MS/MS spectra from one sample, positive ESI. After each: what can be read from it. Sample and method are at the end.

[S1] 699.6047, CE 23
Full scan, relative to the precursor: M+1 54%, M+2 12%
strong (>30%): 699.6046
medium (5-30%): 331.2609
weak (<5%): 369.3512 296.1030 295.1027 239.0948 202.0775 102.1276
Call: [M+Na]+ of CE 20:2, C47H80O2. tR 12.5 min.
Annotated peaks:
- 331.2609 C20H36NaO2+
- 369.3512 C27H45+
- 699.6046 C47H80NaO2+ precursor

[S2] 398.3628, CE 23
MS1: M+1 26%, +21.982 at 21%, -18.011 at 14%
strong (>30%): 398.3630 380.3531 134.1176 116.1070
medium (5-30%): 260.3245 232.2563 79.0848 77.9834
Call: Likely formula C24H47NO3 ([M+H]+, ion C24H48NO3+). Likely class: Fatty Acyls. tR 27.7 min.
Annotated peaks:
- 116.1070 C6H14NO+
- 134.1176 C6H16NO2+
- 380.3531 C24H46NO2+ (loss of H2O)
- 398.3630 C24H48NO3+ precursor

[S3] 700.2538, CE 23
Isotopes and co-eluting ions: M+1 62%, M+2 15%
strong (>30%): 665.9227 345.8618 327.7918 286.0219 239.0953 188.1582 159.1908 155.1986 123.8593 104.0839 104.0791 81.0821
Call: Unknown. tR 22.1 min.

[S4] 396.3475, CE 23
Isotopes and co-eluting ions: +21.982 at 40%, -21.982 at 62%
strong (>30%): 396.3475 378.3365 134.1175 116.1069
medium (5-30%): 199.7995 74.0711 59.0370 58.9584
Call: Ion formula C24H46NO3+; adduct and structure open. Likely class: Fatty Acyls. tR 27.0 min.
Annotated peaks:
- 116.1069 C6H14NO+
- 134.1175 C6H16NO2+
- 378.3365 C24H44NO2+ (loss of H2O)
- 396.3475 C24H46NO3+ precursor

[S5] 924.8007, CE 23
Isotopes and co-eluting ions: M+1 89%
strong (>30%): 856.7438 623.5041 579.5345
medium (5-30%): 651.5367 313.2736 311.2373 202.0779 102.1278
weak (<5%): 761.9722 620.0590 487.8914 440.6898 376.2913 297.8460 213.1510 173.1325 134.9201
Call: Ion formula C59H106NO6+; adduct and structure open. Likely class: Glycerolipids. tR 12.3 min.
Annotated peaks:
- 202.0779 C16H10+•
- 311.2373 C22H31O+
- 313.2736 C19H37O3+
- 579.5345 C37H71O4+
- 623.5041 C41H67O4+

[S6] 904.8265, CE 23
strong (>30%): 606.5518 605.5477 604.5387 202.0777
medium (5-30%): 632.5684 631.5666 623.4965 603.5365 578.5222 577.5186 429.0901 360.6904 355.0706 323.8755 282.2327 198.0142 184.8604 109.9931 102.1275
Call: Unknown. tR 12.7 min.

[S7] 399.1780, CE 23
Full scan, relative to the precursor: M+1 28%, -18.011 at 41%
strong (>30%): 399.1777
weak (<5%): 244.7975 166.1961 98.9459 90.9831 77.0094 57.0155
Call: No annotation. tR 25.1 min.

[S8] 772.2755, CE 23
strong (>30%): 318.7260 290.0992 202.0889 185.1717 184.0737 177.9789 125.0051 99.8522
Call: Unassigned. tR 22.3 min.

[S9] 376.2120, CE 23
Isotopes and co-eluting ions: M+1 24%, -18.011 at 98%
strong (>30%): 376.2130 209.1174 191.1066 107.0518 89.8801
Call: Ion formula C21H30NO5+; adduct and structure open. tR 19.6 min.
Annotated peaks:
- 191.1066 C12H15O2+ (loss of C9H15NO3)
- 209.1174 C12H17O3+ (loss of C9H13NO2)
- 376.2130 C21H30NO5+ precursor

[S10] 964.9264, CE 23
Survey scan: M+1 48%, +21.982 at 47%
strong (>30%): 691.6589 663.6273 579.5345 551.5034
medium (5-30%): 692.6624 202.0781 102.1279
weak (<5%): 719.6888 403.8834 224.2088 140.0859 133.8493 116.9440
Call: triacylglycerol; TG 58:0; C61H118O6; [M+NH4]+. tR 14.2 min.
Annotated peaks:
- 102.1279 C6H16N+
- 551.5034 C35H67O4+
- 579.5345 C37H71O4+
- 663.6273 C43H83O4+
- 691.6589 C45H87O4+

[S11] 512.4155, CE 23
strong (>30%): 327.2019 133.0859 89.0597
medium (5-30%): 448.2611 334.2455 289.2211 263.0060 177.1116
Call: Likely formula C26H54O8 ([M+NH4]+, ion C26H58NO8+). Likely class: Organooxygen compounds. tR 26.7 min.
Structure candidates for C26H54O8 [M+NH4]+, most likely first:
- 0.28 Dodecylheptaglycol, CCCCCCCCCCCCOCCOCCOCCOCCOCCOCCOCCO
- 0.05 CCCCCCCCCCC(C)OCCOCCOCCOCCOCCOCCOCCO (in silico)
- 0.67 none of these
Annotated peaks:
- 89.0597 C4H9O2+
- 133.0859 C6H13O3+
- 177.1116 C8H17O4+
- 327.2019 C14H31O8+ (loss of C12H27N)

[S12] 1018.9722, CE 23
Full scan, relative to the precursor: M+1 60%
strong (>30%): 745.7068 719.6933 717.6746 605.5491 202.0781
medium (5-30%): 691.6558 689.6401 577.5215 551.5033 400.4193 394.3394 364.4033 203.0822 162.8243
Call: triacylglycerol; TG 62:1; C65H124O6; [M+NH4]+. tR 14.6 min.
Annotated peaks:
- 605.5491 C39H73O4+
- 717.6746 C47H89O4+
- 745.7068 C49H93O4+

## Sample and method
Sample origin: Homo sapiens
MS platform: Thermo Orbitrap Exploris 240
Preparation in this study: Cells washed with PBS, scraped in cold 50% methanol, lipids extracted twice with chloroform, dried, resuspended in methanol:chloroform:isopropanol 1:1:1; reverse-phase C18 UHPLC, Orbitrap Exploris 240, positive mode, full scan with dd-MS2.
Run details: treatment: HCMV infection (TB40/E-GFP); time: 48 hours post infection; material: cultured fibroblast cells; strain: HFF-hTERT fibroblasts
Study: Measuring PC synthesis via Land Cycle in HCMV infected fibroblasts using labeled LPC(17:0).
